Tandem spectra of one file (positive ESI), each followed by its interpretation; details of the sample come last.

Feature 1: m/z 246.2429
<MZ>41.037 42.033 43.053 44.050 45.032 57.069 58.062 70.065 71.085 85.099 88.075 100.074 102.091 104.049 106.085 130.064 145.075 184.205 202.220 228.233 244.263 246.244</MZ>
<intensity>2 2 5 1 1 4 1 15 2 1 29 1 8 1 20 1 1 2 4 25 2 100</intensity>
The ion is C14H32NO2+. (p = 1.00). Observed at 1.2 min.
Assigned peaks: 246.244 = C14H32NO2+ precursor | 228.233 = C14H30NO+ | 184.205 = C12H26N+ | 85.099 = C6H13+ | 71.085 = C5H11+ | 57.069 = C4H9+ | 45.032 = C2H5O+ | 43.053 = C3H7+ | 41.037 = C3H5+

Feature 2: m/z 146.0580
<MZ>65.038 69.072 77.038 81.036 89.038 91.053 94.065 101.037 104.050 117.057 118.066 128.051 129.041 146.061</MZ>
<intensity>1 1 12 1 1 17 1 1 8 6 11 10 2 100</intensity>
Tentative composition C9H8NO+. (p = 0.79). Observed at 0.9 min.
Assigned peaks: 146.061 = C9H8NO+ precursor | 118.066 = C8H8N+ | 104.050 = C7H6N+ | 101.037 = C8H5+ | 91.053 = C7H7+ | 77.038 = C6H5+

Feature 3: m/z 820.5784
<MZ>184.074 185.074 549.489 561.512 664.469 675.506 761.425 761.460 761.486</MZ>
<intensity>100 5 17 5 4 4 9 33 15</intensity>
Precursor ion composition C47H83NO8P+; no structure assigned. Observed at 1.2 min.
Assigned peaks: 675.506 = C41H72O5P+ | 549.489 = C35H65O4+

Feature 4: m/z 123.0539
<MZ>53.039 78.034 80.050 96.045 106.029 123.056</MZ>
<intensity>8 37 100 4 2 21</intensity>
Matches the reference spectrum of Nicotinamide. Formula C6H6N2O, ion [M+H]+, structure N=C(O)c1cccnc1. Regioisomers cannot be ruled out by MS2. Compound class: Organoheterocyclic compounds > Pyridines and derivatives. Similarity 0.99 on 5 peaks. Observed at 0.9 min.
Assigned peaks: 123.056 = C6H7N2O+ precursor | 106.029 = C6H4NO+ | 96.045 = C5H6NO+ | 80.050 = C5H6N+ | 78.034 = C5H4N+ | 53.039 = C4H5+

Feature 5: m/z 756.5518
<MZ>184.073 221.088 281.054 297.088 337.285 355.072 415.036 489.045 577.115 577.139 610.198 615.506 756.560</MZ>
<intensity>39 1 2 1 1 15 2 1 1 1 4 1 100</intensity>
Fragments are those of a phosphatidylcholine. Mass fits PC 34:3, C42H78NO8P, as [M+H]+. Only the total of carbons and double bonds is known. Observed at 1.0 min.
Assigned peaks: 281.054 = C13H14O5P+

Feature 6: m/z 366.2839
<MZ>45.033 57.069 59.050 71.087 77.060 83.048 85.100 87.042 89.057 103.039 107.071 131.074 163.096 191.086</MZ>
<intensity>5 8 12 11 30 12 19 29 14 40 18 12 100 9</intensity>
Likely formula C18H36O6 ([M+NH4]+, ion C18H40NO6+). Likely class: Carboxylic acids and derivatives. (p = 0.93). Observed at 1.4 min.
Chance of each structure for C18H36O6 [M+NH4]+: 44% 2-[2-[2-(2-decoxyethoxy)ethoxy]ethoxy]acetic acid, CCCCCCCCCCOCCOCCOCCOCC(=O)O | 56% other
Assigned peaks: 163.096 = C7H15O4+ | 107.071 = C4H11O3+ | 103.039 = C4H7O3+ | 85.100 = C6H13+ | 83.048 = C5H7O+ | 77.060 = C3H9O2+ | 71.087 = C5H11+ | 59.050 = C3H7O+ | 57.069 = C4H9+ | 45.033 = C2H5O+

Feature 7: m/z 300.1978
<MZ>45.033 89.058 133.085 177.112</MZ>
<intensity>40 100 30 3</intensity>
Hexaethylene glycol, OCCOCCOCCOCCOCCOCCO; C12H26O7, [M+NH4]+. No standard was run. (p = 0.91). Observed at 1.1 min.
Chance of each structure for C12H26O7 [M+NH4]+: 91% Hexaethylene glycol, OCCOCCOCCOCCOCCOCCO | 9% other
Assigned peaks: 133.085 = C6H13O3+ (*CCOCCOCCO) | 89.058 = C4H9O2+ (*CCOCCO) | 45.033 = C2H5O+

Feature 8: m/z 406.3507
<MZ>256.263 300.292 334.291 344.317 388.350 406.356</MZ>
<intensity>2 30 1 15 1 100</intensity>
The ion is C22H48NO5+. Likely class: Organonitrogen compounds. Possibly formed in the source. (p = 0.99). Observed at 0.9 min.
Assigned peaks: 406.356 = C22H48NO5+ precursor | 344.317 = C20H42NO3+ | 300.292 = C18H38NO2+ | 256.263 = C16H34NO+

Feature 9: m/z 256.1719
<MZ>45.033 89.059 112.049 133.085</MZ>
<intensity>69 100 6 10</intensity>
Likely formula C10H22O6 ([M+NH4]+, ion C10H26NO6+). Likely class: Organooxygen compounds. (p = 0.95). Observed at 1.0 min.
Chance of each structure for C10H22O6 [M+NH4]+: 16% pentaethylene glycol, OCCOCCOCCOCCOCCO | 84% other
Assigned peaks: 133.085 = C6H13O3+ | 89.059 = C4H9O2+ | 45.033 = C2H5O+

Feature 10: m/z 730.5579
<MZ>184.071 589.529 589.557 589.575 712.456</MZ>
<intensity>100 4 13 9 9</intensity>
Unknown. Observed at 1.3 min.

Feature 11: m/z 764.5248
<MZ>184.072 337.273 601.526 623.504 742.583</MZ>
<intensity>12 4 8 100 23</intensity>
The ion is C43H75NO8P+. Likely class: Glycerophospholipids. (p = 0.99). Observed at 0.9 min.
Assigned peaks: 623.504 = C41H67O4+ | 337.273 = C21H37O3+ | 184.072 = C5H15NO4P+

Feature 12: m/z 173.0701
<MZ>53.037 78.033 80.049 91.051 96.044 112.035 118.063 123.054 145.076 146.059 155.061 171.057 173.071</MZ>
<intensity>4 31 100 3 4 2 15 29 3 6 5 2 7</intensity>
Likely formula C10H8N2O ([M+H]+, ion C10H9N2O+). (p = 0.79). Observed at 0.9 min.
Chance of each structure for C10H8N2O [M+H]+: 14% C#CC=CNC(=O)c1cccnc1 (in silico) | 13% pyridin-3-yl(1H-pyrrol-2-yl)methanone, O=C(c1cccnc1)c1ccc[nH]1 | 73% other
Assigned peaks: 173.071 = C10H9N2O+ precursor | 155.061 = C10H7N2+ | 146.059 = C9H8NO+ | 123.054 = C6H7N2O+ | 118.063 = C8H8N+ | 96.044 = C5H6NO+ | 80.049 = C5H6N+ | 78.033 = C5H4N+ | 53.037 = C4H5+

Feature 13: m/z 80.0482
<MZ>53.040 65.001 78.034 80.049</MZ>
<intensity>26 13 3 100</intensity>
The ion is C5H6N+. Possibly formed in the source. (p = 0.98). Observed at 0.9 min.
Assigned peaks: 80.049 = C5H6N+ precursor | 53.040 = C4H5+

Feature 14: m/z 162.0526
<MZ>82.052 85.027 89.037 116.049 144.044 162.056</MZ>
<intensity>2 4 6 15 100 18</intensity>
The ion is C9H8NO2+. (p = 1.00). Observed at 1.0 min.
Assigned peaks: 162.056 = C9H8NO2+ precursor | 144.044 = C9H6NO+ | 116.049 = C8H6N+ | 89.037 = C7H5+

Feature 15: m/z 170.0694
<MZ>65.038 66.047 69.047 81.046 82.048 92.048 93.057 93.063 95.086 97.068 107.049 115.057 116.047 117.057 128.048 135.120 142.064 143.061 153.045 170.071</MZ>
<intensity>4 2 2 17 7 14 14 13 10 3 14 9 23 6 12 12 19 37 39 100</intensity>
Best formula C10H7N3 as [M+H]+; not identified further. Observed at 1.4 min.
Assigned peaks: 170.071 = C10H8N3+ precursor | 143.061 = C9H7N2+ | 128.048 = C9H6N+ | 116.047 = C8H6N+ | 92.048 = C6H6N+ | 81.046 = C4H5N2+ | 65.038 = C5H5+

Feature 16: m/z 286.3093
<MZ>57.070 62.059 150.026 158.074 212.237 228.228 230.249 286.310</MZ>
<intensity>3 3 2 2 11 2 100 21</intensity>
Likely formula C18H39NO ([M+H]+, ion C18H40NO+). (p = 0.93). Observed at 0.9 min.
Assigned peaks: 286.310 = C18H40NO+ precursor | 230.249 = C14H32NO+ | 212.237 = C14H30N+

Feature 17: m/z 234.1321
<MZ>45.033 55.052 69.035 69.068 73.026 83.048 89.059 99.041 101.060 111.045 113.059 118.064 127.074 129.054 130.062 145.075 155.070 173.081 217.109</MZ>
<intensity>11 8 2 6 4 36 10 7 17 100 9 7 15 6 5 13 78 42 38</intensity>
The ion is C10H20NO5+. (p = 1.00). Observed at 1.3 min.
Assigned peaks: 173.081 = C8H13O4+ | 155.070 = C8H11O3+ | 129.054 = C6H9O3+ | 127.074 = C7H11O2+ | 113.059 = C6H9O2+ | 111.045 = C6H7O2+ | 101.060 = C5H9O2+ | 89.059 = C4H9O2+ | 83.048 = C5H7O+ | 69.068 = C5H9+ | 55.052 = C4H7+ | 45.033 = C2H5O+

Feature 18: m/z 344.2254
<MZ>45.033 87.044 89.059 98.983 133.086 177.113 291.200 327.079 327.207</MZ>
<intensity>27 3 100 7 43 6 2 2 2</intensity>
heptaethylene glycol, OCCOCCOCCOCCOCCOCCOCCO; C14H30O8, [M+NH4]+. No standard was run. Likely class: Organooxygen compounds. (p = 0.92). Observed at 1.2 min.
Chance of each structure for C14H30O8 [M+NH4]+: 92% heptaethylene glycol, OCCOCCOCCOCCOCCOCCOCCO | 8% other
Assigned peaks: 133.086 = C6H13O3+ (*CCOCCOCCO) | 89.059 = C4H9O2+ (*CCOCCO) | 45.033 = C2H5O+

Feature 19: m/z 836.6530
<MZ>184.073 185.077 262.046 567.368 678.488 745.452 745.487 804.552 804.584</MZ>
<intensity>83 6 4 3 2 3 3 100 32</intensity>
Formula only (level 4): ion C49H91NO7P+; adduct uncertain. Observed at 1.3 min.

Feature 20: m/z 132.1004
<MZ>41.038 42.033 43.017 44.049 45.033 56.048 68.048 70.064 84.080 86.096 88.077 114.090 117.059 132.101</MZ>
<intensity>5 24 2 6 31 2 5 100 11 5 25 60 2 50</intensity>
Tentative: 4-(2-Hydroxyethyl)morpholine (C6H13NO2, [M+H]+), C1COCCN1CCO, or a close isomer. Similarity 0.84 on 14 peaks. Observed at 1.4 min.
Assigned peaks: 132.101 = C6H14NO2+ precursor | 114.090 = C6H12NO+ | 88.077 = C4H10NO+ | 86.096 = C5H12N+ | 84.080 = C5H10N+ | 70.064 = C4H8N+ | 68.048 = C4H6N+ | 56.048 = C3H6N+ | 45.033 = C2H5O+ | 44.049 = C2H6N+ | 42.033 = C2H4N+ | 41.038 = C3H5+

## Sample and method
Study design: Metabolites in vinegar were profiled by UPLC-QTOF-MS.
Preparation in this study: UPLC-QTOF-MS of vinegar, positive mode.
Run type: pooled QC
Method: positive mode UPLC-QTOF
Study: Analysis of metabolites in vinegar using UPLC-Qtof-MS
Repository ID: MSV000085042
